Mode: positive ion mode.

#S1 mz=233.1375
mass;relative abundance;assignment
83.050;165;C5H7O+
97.065;109;C6H9O+
101.060;80;C5H9O2+
111.044;1000;C6H7O2+
115.076;721;C6H11O2+
129.055;310;C6H9O3+
131.086;47;C10H11+
143.070;843;C7H11O3+ (loss of C4H10O2)
145.101;61;
159.117;66;
161.081;615;C7H13O4+ (loss of C4H8O)
173.096;76;
187.112;46;
205.043;61;
Annotation: C11H21O5+; most likely C11H20O5 as [M+H]+. No structure assigned. Class: Hydroxy acids and derivatives. Eluted at 230 s.
Ranked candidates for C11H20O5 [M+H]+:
6-O-(4-hydroxybutyl) 1-O-methyl hexanedioate, COC(=O)CCCCC(=O)OCCCCO 0.15
7-(4-hydroxybutoxy)-7-oxoheptanoic acid, O=C(O)CCCCCC(=O)OCCCCO 0.09
7-(3-hydroxybutoxy)-7-oxoheptanoic acid, CC(O)CCOC(=O)CCCCCC(=O)O 0.04
other 0.72

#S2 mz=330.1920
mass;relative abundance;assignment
175.112;402;C12H15O+
193.086;391;
203.107;486;C13H15O2+
217.122;791;C14H17O2+
221.081;648;
221.117;468;
235.098;405;C13H15O4+ (loss of C3H13NO2)
235.133;829;C14H19O3+ (loss of C2H9NO3)
249.149;424;C15H21O3+ (loss of CH7NO3)
253.107;436;C13H17O5+ (loss of C3H11NO)
263.128;1000;C15H19O4+ (loss of CH9NO2)
281.103;533;
281.139;736;C15H21O5+ (loss of CH7NO)
295.154;763;C16H23O5+ (loss of H2O + NH3)
Annotation: C16H28NO6+; most likely C16H24O6 as [M+NH4]+. No structure assigned. Eluted at 259 s.

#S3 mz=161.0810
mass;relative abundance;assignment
83.050;323;C5H7O+ (loss of C2H6O3)
97.065;140;C6H9O+ (loss of CH2O2 + H2O)
101.060;138;C5H9O2+ (loss of C2H4O2)
105.070;138;
111.044;986;C6H7O2+ (loss of CH6O2)
115.076;1000;C6H11O2+ (loss of CH2O2)
119.086;72;
129.055;331;C6H9O3+ (loss of CH4O)
133.065;190;
133.101;79;
143.070;163;C7H11O3+ (loss of H2O)
161.081;118;C7H13O4+ precursor
Annotation: Composition C7H13O4+; not identified further. Possibly an in-source product of S1. Eluted at 230 s.

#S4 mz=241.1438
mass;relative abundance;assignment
85.065;1000;C5H9O+
107.086;310;C8H11+
121.065;448;C8H9O+
121.102;344;C9H13+
131.086;579;C10H11+
139.039;309;C7H7O3+
145.101;671;C11H13+ (loss of C2H8O4)
149.060;362;
149.096;708;C10H13O+ (loss of C3H8O3)
163.112;561;C11H15O+ (loss of C2H6O3)
181.086;518;C10H13O3+ (loss of C3H8O)
191.107;606;C12H15O2+ (loss of CH6O2)
209.081;499;
223.133;581;C13H19O3+ (loss of H2O)
Annotation: Composition C13H21O4+; not identified further. Eluted at 227 s.

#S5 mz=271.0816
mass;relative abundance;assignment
137.060;109;C8H9O2+
141.055;699;C7H9O3+
151.076;242;C9H11O2+
169.050;1000;C8H9O4+
175.076;116;C11H11O2+ (loss of CH4O5)
179.070;241;C10H11O3+ (loss of C2H4O4)
183.065;364;C9H11O4+ (loss of C3H4O3)
193.086;220;C11H13O3+ (loss of CH2O4)
207.065;153;C11H11O4+ (loss of CH2O2 + H2O)
211.060;892;C10H11O5+ (loss of C2H4O2)
211.095;178;
221.081;192;
239.055;309;C11H11O6+ (loss of CH4O)
239.091;312;
Annotation: Composition C12H15O7+; not identified further. Eluted at 227 s.

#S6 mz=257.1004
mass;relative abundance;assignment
109.065;161;C7H9O+
123.044;118;C7H7O2+
123.081;64;C8H11O+
137.060;506;C8H9O2+
147.081;76;C10H11O+
161.096;124;C11H13O+ (loss of CH4O5)
165.055;1000;C9H9O3+ (loss of C3H8O3)
165.091;99;C10H13O2+ (loss of C2H4O4)
179.107;150;C11H15O2+ (loss of CH2O4)
197.081;212;C10H13O4+ (loss of C2H4O2)
197.117;87;
207.102;276;
225.076;108;C11H13O5+ (loss of CH4O)
239.127;68;
Annotation: C12H17O6+; most likely C12H16O6 as [M+H]+. No structure assigned. Eluted at 249 s.

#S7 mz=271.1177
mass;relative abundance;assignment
127.039;230;C6H7O3+
133.065;184;C9H9O+
137.060;298;C8H9O2+
151.076;318;C9H11O2+
161.060;216;C10H9O2+
165.055;499;C9H9O3+
165.091;190;C10H13O2+
179.070;538;C10H11O3+ (loss of C3H8O3)
193.086;325;C11H13O3+ (loss of C2H6O3)
197.081;1000;C10H13O4+ (loss of C3H6O2)
207.065;304;C11H11O4+ (loss of C2H8O2)
211.097;409;C11H15O4+ (loss of C2H4O2)
221.081;195;C12H13O4+ (loss of CH6O2)
239.092;930;C12H15O5+ (loss of CH4O)
Annotation: C13H19O6+; most likely C13H18O6 as [M+H]+. No structure assigned. Eluted at 243 s.

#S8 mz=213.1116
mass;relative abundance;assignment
79.055;70;C6H7+
83.050;102;C5H7O+
93.070;167;C7H9+
107.086;280;C8H11+
111.081;224;C7H11O+
121.065;412;C8H9O+ (loss of C3H8O3)
125.096;536;C8H13O+ (loss of C3H4O3)
135.081;1000;C9H11O+ (loss of C2H6O3)
139.075;97;C8H11O2+ (loss of C3H6O2)
153.091;775;C9H13O2+ (loss of C2H4O2)
163.075;700;C10H11O2+ (loss of CH6O2)
171.102;61;C9H15O3+ (loss of C2H2O)
181.086;553;C10H13O3+ (loss of CH4O)
195.102;57;C11H15O3+ (loss of H2O)
Annotation: C11H17O4+; most likely C11H16O4 as [M+H]+. No structure assigned. Eluted at 268 s.

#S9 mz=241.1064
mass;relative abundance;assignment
93.070;48;C7H9+
107.086;332;C8H11+
121.065;68;C8H9O+
123.081;42;C8H11O+
135.081;595;C9H11O+
139.075;134;C8H11O2+
147.081;56;C10H11O+ (loss of C2H6O4)
149.060;57;C9H9O2+ (loss of C3H8O3)
163.075;1000;C10H11O2+ (loss of C2H6O3)
167.070;373;C9H11O3+ (loss of C3H6O2)
181.086;75;C10H13O3+ (loss of C2H4O2)
191.070;168;C11H11O3+ (loss of CH6O2)
209.081;76;C11H13O4+ (loss of CH4O)
223.097;175;C12H15O4+ (loss of H2O)
Annotation: C12H17O5+; most likely C12H16O5 as [M+H]+. No structure assigned. Eluted at 246 s.

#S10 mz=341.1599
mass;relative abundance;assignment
175.075;493;C11H11O2+
189.091;860;C12H13O2+
203.107;700;C13H15O2+
217.086;587;
221.117;517;C13H17O3+
231.102;1000;C14H15O3+
245.117;504;C15H17O3+ (loss of C2H8O4)
249.076;874;
249.113;909;C14H17O4+ (loss of C3H8O3)
259.097;475;C15H15O4+ (loss of C2H10O3)
263.128;705;C15H19O4+ (loss of C2H6O3)
277.108;590;C15H17O5+ (loss of C2H8O2)
291.123;545;C16H19O5+ (loss of CH6O2)
309.134;542;C16H21O6+ (loss of CH4O)
Annotation: C17H25O7+; most likely C17H24O7 as [M+H]+. No structure assigned. Eluted at 261 s.

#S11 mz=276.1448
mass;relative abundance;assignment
87.045;310;C4H7O2+
155.070;1000;C8H11O3+
167.070;92;C9H11O3+
173.081;216;C8H13O4+
195.066;45;C10H11O4+ (loss of C2H11NO2)
227.092;62;C11H15O5+ (loss of CH7NO)
241.107;115;C12H17O5+ (loss of H2O + NH3)
259.118;563;C12H19O6+ (loss of NH3)
276.145;143;C12H22NO6+ precursor
Annotation: C12H22NO6+; most likely C12H18O6 as [M+NH4]+. No structure assigned. Eluted at 259 s.
Ranked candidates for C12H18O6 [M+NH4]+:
4,8,12-trimethyl-1,5,9-trioxacyclododecane-2,6,10-trione, CC1CC(=O)OC(C)CC(=O)OC(C)CC(=O)O1 0.48
3,8,12-trimethyl-1,5,9-trioxacyclododecane-2,6,10-trione, CC1CC(=O)OCC(C)C(=O)OC(C)CC(=O)O1 0.06
3-(3-but-3-enoyloxybutanoyloxy)butanoic acid, C=CCC(=O)OC(C)CC(=O)OC(C)CC(=O)O 0.03
other 0.43

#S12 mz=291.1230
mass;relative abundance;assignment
101.060;298;C5H9O2+
153.055;288;C8H9O3+
157.101;224;C12H13+
203.106;244;
213.091;291;C14H13O2+ (loss of C2H6O3)
217.122;234;C14H17O2+ (loss of C2H2O3)
231.067;749;
231.102;502;C14H15O3+ (loss of C2H4O2)
243.251;274;
259.060;344;
259.097;255;C15H15O4+ (loss of CH4O)
273.112;1000;C16H17O4+ (loss of H2O)
273.148;236;
291.122;454;C16H19O5+ precursor
Annotation: Composition C16H19O5+; not identified further. Eluted at 259 s.

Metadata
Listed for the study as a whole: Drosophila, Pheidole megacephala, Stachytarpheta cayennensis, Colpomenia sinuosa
MS platform: Q Exactive
Method: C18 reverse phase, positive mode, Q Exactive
Material: seawater dissolved organic matter
Extract: methanol (100%)
Latitude and longitude as deposited: 21.64 N, 158.06 W
Dataset: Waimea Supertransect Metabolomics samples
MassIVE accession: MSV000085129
